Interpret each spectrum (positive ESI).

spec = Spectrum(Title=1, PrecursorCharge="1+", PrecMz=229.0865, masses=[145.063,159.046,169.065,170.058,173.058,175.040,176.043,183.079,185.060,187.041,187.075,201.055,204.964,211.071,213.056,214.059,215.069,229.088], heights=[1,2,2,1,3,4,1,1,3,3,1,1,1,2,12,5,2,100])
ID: Composition C14H13O3+; not identified further. (p = 0.99). Eluted at 8.3 min.
Peak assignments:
  229.088 precursor
  215.069 C13H11O3+ loss of CH2
  213.056 C13H9O3+ loss of CH4
  201.055 C12H9O3+ loss of C2H4
  187.075 C12H11O2+ loss of C2H2O
  185.060 C12H9O2+ loss of C2H4O
  183.079 C13H11O+ loss of CH2O2
  175.040 C10H7O3+ loss of C4H6
  173.058 C11H9O2+ loss of C3H4O
  169.065 C12H9O+ loss of C2H4O2
Candidates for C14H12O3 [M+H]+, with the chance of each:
  Seselin, CC1(C)C=Cc2c(ccc3ccc(=O)oc23)O1 (0.24)
  5-methoxy-2-methyl-8H-cyclopenta[g]chromen-4-one, COc1c2c(cc3oc(C)cc(=O)c13)CC=C2 (0.06)
  Xanthyletin, CC1(C)C=Cc2cc3ccc(=O)oc3cc2O1 (0.05)
  other (0.65)

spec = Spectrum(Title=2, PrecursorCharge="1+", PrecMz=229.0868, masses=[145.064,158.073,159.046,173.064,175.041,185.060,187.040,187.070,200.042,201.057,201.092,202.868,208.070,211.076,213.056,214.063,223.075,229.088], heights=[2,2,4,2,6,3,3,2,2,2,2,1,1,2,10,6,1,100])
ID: Composition C14H13O3+; not identified further. (p = 0.97). Eluted at 8.6 min.
Peak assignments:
  229.088 precursor
  213.056 C13H9O3+ loss of CH4
  211.076 C14H11O2+ loss of H2O
  201.092 C13H13O2+ loss of CO
  187.040 C11H7O3+ loss of C3H6
  185.060 C12H9O2+ loss of C2H4O
  145.064 C10H9O+ loss of C4H4O2
Candidates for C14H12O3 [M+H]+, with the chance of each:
  Seselin, CC1(C)C=Cc2c(ccc3ccc(=O)oc23)O1 (0.20)
  other (0.80)

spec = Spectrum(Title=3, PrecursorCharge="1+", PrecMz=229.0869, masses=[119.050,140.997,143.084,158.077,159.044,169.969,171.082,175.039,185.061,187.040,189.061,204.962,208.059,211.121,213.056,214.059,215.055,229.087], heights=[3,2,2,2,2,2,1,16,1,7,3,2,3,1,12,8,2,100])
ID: Composition C14H13O3+; not identified further. (p = 0.92). Eluted at 8.7 min.
Peak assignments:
  229.087 precursor
  213.056 C13H9O3+ loss of CH4
  187.040 C11H7O3+ loss of C3H6
  175.039 C10H7O3+ loss of C4H6
  159.044 C10H7O2+ loss of C4H6O
  143.084 C11H11+ loss of C3H2O3
  119.050 C8H7O+ loss of C6H6O2
Candidates, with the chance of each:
  Marmesin, CC(C)(O)C1Cc2cc3ccc(=O)oc3cc2O1 as [M+H-H2O]+ (0.10)
  Seselin, CC1(C)C=Cc2c(ccc3ccc(=O)oc23)O1 as [M+H]+ (0.07)
  angenomalin, C=C(C)C1Cc2c(ccc3ccc(=O)oc23)O1 as [M+H]+ (0.06)
  other (0.77)

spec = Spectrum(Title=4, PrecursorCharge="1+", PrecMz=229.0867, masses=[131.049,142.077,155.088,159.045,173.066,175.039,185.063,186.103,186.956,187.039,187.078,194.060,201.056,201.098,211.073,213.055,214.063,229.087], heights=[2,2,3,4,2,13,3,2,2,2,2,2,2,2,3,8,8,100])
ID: Composition C14H13O3+; not identified further. (p = 0.97). Eluted at 8.9 min.
Peak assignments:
  229.087 precursor
  213.055 C13H9O3+ loss of CH4
  211.073 C14H11O2+ loss of H2O
  187.039 C11H7O3+ loss of C3H6
  175.039 C10H7O3+ loss of C4H6
  159.045 C10H7O2+ loss of C4H6O
  131.049 C9H7O+ loss of C5H6O2
Candidates, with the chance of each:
  Seselin, CC1(C)C=Cc2c(ccc3ccc(=O)oc23)O1 as [M+H]+ (0.24)
  Marmesin, CC(C)(O)C1Cc2cc3ccc(=O)oc3cc2O1 as [M+H-H2O]+ (0.08)
  other (0.68)

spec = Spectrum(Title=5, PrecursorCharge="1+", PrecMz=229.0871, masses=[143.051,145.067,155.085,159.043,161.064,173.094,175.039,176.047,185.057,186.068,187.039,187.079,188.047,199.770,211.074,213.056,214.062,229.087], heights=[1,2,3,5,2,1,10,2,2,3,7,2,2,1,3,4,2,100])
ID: Likely formula C14H12O3 ([M+H]+, ion C14H13O3+). (p = 0.93). Eluted at 9.7 min.
Peak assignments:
  229.087 precursor
  211.074 C14H11O2+ loss of H2O
  187.039 C11H7O3+ loss of C3H6
  175.039 C10H7O3+ loss of C4H6
  159.043 C10H7O2+ loss of C4H6O
  155.085 C12H11+ loss of C2H2O3
Candidates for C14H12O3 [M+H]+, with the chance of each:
  Seselin, CC1(C)C=Cc2c(ccc3ccc(=O)oc23)O1 (0.19)
  Xanthyletin, CC1(C)C=Cc2cc3ccc(=O)oc3cc2O1 (0.11)
  other (0.70)

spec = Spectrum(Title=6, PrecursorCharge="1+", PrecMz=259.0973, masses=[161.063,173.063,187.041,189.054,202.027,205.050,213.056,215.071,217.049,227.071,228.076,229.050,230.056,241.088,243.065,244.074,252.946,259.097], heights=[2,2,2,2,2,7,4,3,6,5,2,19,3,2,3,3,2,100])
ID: Likely formula C15H14O4 ([M+H]+, ion C15H15O4+). (p = 0.86). Eluted at 9.8 min.
Peak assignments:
  259.097 precursor
  243.065 C14H11O4+ loss of CH4
  229.050 C13H9O4+ loss of C2H6
  227.071 C14H11O3+ loss of CH4O
  217.049 C12H9O4+ loss of C3H6
  215.071 C13H11O3+ loss of C2H4O
  213.056 C13H9O3+ loss of C2H6O
  205.050 C11H9O4+ loss of C4H6
  189.054 C11H9O3+ loss of C4H6O
Candidates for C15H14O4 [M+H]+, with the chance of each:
  Xanthoxyletin, COc1c2c(cc3oc(=O)ccc13)OC(C)(C)C=C2 (0.24)
  5-Methoxyseselin, COc1cc2c(c3oc(=O)ccc13)C=CC(C)(C)O2 (0.07)
  other (0.69)

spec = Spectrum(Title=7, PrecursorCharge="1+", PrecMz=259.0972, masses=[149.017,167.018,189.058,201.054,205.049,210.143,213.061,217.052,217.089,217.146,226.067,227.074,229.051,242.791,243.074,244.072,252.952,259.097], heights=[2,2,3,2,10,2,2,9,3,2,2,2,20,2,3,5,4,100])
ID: Composition C15H15O4+; not identified further. (p = 0.96). Eluted at 10.2 min.
Peak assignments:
  259.097 precursor
  229.051 C13H9O4+ loss of C2H6
  205.049 C11H9O4+ loss of C4H6
  201.054 C12H9O3+ loss of C3H6O
Candidates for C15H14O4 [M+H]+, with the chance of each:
  Ptaeroxylin, CC1=CCc2c(cc3oc(C)cc(=O)c3c2O)OC1 (0.14)
  other (0.86)

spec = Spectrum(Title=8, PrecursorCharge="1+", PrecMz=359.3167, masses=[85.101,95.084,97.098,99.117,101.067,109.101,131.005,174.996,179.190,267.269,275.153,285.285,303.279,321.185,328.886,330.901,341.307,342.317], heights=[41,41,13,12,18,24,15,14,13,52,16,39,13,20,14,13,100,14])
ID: Composition C21H43O4+; not identified further. (p = 0.99). Eluted at 10.2 min.
Peak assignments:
  341.307 C21H41O3+ loss of H2O
  267.269 C18H35O+ loss of C3H8O3
  109.101 C8H13+
  99.117 C7H15+
  95.084 C7H11+
  85.101 C6H13+

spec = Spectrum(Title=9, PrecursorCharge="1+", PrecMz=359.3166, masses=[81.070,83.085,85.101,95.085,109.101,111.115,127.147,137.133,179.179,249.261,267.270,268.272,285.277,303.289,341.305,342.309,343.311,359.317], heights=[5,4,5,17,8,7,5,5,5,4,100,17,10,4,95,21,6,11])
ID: Composition C21H43O4+; not identified further. Class: Glycerolipids. (p = 1.00). Eluted at 10.4 min.
Peak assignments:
  359.317 precursor
  341.305 C21H41O3+ loss of H2O
  303.289 C18H39O3+ loss of C3H4O
  285.277 C18H37O2+ loss of C3H6O2
  267.270 C18H35O+ loss of C3H8O3
  179.179 C13H23+ loss of C8H20O4
  137.133 C10H17+
  127.147 C9H19+
  109.101 C8H13+
  95.085 C7H11+
  85.101 C6H13+
  83.085 C6H11+
  81.070 C6H9+

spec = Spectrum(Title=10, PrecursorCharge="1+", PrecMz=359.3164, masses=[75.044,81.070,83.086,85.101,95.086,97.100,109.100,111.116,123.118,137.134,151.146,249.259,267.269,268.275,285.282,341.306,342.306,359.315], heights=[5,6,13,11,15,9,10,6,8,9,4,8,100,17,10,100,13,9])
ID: Composition C21H43O4+; not identified further. (p = 1.00). Eluted at 10.4 min.
Peak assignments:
  359.315 precursor
  341.306 C21H41O3+ loss of H2O
  267.269 C18H35O+ loss of C3H8O3
  249.259 C18H33+ loss of C3H10O4
  137.134 C10H17+
  111.116 C8H15+
  109.100 C8H13+
  97.100 C7H13+
  95.086 C7H11+
  85.101 C6H13+
  83.086 C6H11+
  81.070 C6H9+
  75.044 C3H7O2+

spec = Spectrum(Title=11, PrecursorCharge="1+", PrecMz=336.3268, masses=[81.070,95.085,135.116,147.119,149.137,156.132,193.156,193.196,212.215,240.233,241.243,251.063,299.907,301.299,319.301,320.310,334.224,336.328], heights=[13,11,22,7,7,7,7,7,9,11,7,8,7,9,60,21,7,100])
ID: Composition C22H42NO+; not identified further. (p = 0.95). Eluted at 10.6 min.
Peak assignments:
  336.328 precursor
  319.301 C22H39O+ loss of NH3
  240.233 C15H30NO+ loss of C7H12
  193.196 C14H25+ loss of C8H17NO
  135.116 C10H15+
  95.085 C7H11+
  81.070 C6H9+

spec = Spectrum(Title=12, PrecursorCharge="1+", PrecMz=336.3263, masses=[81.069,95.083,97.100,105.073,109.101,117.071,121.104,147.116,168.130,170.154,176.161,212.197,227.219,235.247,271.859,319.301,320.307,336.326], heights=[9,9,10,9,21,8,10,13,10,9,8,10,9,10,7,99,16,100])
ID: Composition C22H42NO+; not identified further. (p = 0.95). Eluted at 10.7 min.
Peak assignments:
  336.326 precursor
  319.301 C22H39O+ loss of NH3
  170.154 C10H20NO+ loss of C12H22
  147.116 C11H15+ loss of C11H27NO
  117.071 C9H9+
  109.101 C8H13+
  97.100 C7H13+
  81.069 C6H9+

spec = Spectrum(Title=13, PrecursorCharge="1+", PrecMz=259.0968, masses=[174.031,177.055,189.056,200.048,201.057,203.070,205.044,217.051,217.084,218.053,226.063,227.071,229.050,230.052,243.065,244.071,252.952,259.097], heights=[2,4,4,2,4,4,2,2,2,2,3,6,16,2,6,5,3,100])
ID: Likely formula C15H14O4 ([M+H]+, ion C15H15O4+). (p = 0.92). Eluted at 10.9 min.
Peak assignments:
  259.097 precursor
  243.065 C14H11O4+ loss of CH4
  229.050 C13H9O4+ loss of C2H6
  227.071 C14H11O3+ loss of CH4O
  217.084 C13H13O3+ loss of C2H2O
  203.070 C12H11O3+ loss of C3H4O
  189.056 C11H9O3+ loss of C4H6O
  177.055 C10H9O3+ loss of C5H6O
Candidates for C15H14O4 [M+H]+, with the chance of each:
  Alloxanthoxyletin, COc1cc2oc(=O)ccc2c2c1C=CC(C)(C)O2 (0.06)
  5-Methoxyseselin, COc1cc2c(c3oc(=O)ccc13)C=CC(C)(C)O2 (0.04)
  Xanthoxyletin, COc1c2c(cc3oc(=O)ccc13)OC(C)(C)C=C2 (0.03)
  other (0.87)

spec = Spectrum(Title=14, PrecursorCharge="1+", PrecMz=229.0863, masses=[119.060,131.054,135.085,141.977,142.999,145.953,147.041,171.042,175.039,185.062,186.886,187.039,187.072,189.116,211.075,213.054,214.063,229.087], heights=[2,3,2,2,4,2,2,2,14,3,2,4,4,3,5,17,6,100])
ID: Composition C14H13O3+; not identified further. (p = 0.99). Eluted at 11.1 min.
Peak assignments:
  229.087 precursor
  213.054 C13H9O3+ loss of CH4
  211.075 C14H11O2+ loss of H2O
  187.039 C11H7O3+ loss of C3H6
  175.039 C10H7O3+ loss of C4H6
Candidates, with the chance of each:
  Marmesin, CC(C)(O)C1Cc2cc3ccc(=O)oc3cc2O1 as [M+H-H2O]+ (0.30)
  Seselin, CC1(C)C=Cc2c(ccc3ccc(=O)oc23)O1 as [M+H]+ (0.14)
  other (0.56)

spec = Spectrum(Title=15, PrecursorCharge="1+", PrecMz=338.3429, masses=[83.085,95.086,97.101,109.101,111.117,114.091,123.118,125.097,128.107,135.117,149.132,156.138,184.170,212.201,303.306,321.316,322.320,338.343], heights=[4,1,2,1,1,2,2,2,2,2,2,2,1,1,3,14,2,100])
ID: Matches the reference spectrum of FA 22:1 amide: C22H43NO, ion [M+H]+. Eluted at 11.3 min.
Peak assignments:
  338.343 precursor
  321.316 C22H41O+ loss of NH3
  303.306 C22H39+ loss of H2O + NH3
  212.201 C13H26NO+ loss of C9H18
  184.170 C11H22NO+ loss of C11H22
  156.138 C9H18NO+ loss of C13H26
  149.132 C11H17+ loss of C11H27NO
  135.117 C10H15+
  128.107 C7H14NO+
  125.097 C8H13O+
  123.118 C9H15+
  114.091 C6H12NO+
  111.117 C8H15+
  109.101 C8H13+
  97.101 C7H13+
  95.086 C7H11+
  83.085 C6H11+

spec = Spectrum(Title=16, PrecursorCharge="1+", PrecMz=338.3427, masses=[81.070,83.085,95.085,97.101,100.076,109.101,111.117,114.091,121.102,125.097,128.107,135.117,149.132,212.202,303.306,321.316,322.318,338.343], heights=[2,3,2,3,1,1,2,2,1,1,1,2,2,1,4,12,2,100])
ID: C22H43NO, seen as [M+H]+: FA 22:1 amide. Double-bond position and branching are not determined. Eluted at 11.4 min.
Peak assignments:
  338.343 precursor
  321.316 C22H41O+ loss of NH3
  303.306 C22H39+ loss of H2O + NH3
  212.202 C13H26NO+ loss of C9H18
  149.132 C11H17+ loss of C11H27NO
  135.117 C10H15+
  128.107 C7H14NO+
  125.097 C8H13O+
  121.102 C9H13+
  114.091 C6H12NO+
  111.117 C8H15+
  109.101 C8H13+
  100.076 C5H10NO+
  97.101 C7H13+
  95.085 C7H11+
  83.085 C6H11+
  81.070 C6H9+

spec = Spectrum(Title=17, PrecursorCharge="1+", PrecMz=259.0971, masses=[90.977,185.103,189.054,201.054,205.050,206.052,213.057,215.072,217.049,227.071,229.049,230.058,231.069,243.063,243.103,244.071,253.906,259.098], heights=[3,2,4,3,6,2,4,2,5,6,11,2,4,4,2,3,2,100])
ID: Composition C15H15O4+; not identified further. (p = 0.98). Eluted at 12.0 min.
Peak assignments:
  259.098 precursor
  243.063 C14H11O4+ loss of CH4
  229.049 C13H9O4+ loss of C2H6
  227.071 C14H11O3+ loss of CH4O
  217.049 C12H9O4+ loss of C3H6
  205.050 C11H9O4+ loss of C4H6
  201.054 C12H9O3+ loss of C3H6O
  189.054 C11H9O3+ loss of C4H6O

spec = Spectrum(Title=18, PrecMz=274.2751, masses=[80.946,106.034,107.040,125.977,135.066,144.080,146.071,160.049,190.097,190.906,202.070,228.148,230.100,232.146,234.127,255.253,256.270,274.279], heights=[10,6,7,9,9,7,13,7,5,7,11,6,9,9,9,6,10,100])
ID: Unknown. Eluted at 13.2 min.

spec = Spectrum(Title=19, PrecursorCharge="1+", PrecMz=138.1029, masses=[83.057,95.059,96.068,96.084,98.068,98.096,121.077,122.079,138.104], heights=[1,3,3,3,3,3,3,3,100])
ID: Likely formula C7H11N3 ([M+H]+, ion C7H12N3+). (p = 0.92). Eluted at 14.6 min.
Peak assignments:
  138.104 precursor
  121.077 C7H9N2+ loss of NH3
  98.096 C6H12N+ loss of CN2
  95.059 C5H7N2+ loss of C2H5N

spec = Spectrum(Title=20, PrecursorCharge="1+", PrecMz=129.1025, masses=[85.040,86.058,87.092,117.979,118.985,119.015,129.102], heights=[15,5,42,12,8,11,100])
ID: Likely formula C6H12N2O ([M+H]+, ion C6H13N2O+). (p = 0.94). Eluted at 14.6 min.
Peak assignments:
  129.102 precursor
  87.092 C4H11N2+ loss of C2H2O
  85.040 C3H5N2O+ loss of C3H8
Candidates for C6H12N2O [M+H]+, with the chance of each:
  1-Acetylpiperazine, CC(=O)N1CCNCC1 (0.46)
  N-[2-(aziridin-1-yl)ethyl]acetamide, CC(=O)NCCN1CC1 (0.11)
  other (0.43)

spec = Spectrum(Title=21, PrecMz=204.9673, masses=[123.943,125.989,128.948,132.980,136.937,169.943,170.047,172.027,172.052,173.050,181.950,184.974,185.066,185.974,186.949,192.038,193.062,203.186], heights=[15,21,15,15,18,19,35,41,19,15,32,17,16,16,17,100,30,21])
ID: Unknown. Eluted at 14.8 min.

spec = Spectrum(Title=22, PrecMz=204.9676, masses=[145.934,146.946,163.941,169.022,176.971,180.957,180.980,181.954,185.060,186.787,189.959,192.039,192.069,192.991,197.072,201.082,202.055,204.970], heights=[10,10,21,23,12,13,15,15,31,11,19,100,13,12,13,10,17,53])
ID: Not annotated. Eluted at 14.8 min.

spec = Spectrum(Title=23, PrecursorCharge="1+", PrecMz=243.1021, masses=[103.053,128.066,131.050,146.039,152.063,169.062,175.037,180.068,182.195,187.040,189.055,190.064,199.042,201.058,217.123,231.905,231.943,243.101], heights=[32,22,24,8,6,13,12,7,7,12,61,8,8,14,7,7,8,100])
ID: Composition C15H15O3+; not identified further. (p = 0.99). Eluted at 15.0 min.
Peak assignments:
  243.101 precursor
  189.055 C11H9O3+ loss of C4H6
  187.040 C11H7O3+ loss of C4H8
  175.037 C10H7O3+ loss of C5H8
  131.050 C9H7O+ loss of C6H8O2
  103.053 C8H7+ loss of C7H8O3
Candidates, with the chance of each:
  Auraptenol, C=C(C)C(O)Cc1c(OC)ccc2ccc(=O)oc12 as [M+H-H2O]+ (0.14)
  Meranzin, COc1ccc2ccc(=O)oc2c1CC(O)C(C)(C)O as [M+H-2H2O]+ (0.06)
  other (0.80)

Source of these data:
Species: Citrus sinensis
Mass spectrometer: maXis 4G
Preparation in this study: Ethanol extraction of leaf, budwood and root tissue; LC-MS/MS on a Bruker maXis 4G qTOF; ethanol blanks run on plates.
Sample metadata: material: Budwood; setting: orchard grove; extract: ethanol; disease rating: 3; strain: Parson Brown scion; health: Non-Survivor; genotype: rootstock Sour Orange
Study: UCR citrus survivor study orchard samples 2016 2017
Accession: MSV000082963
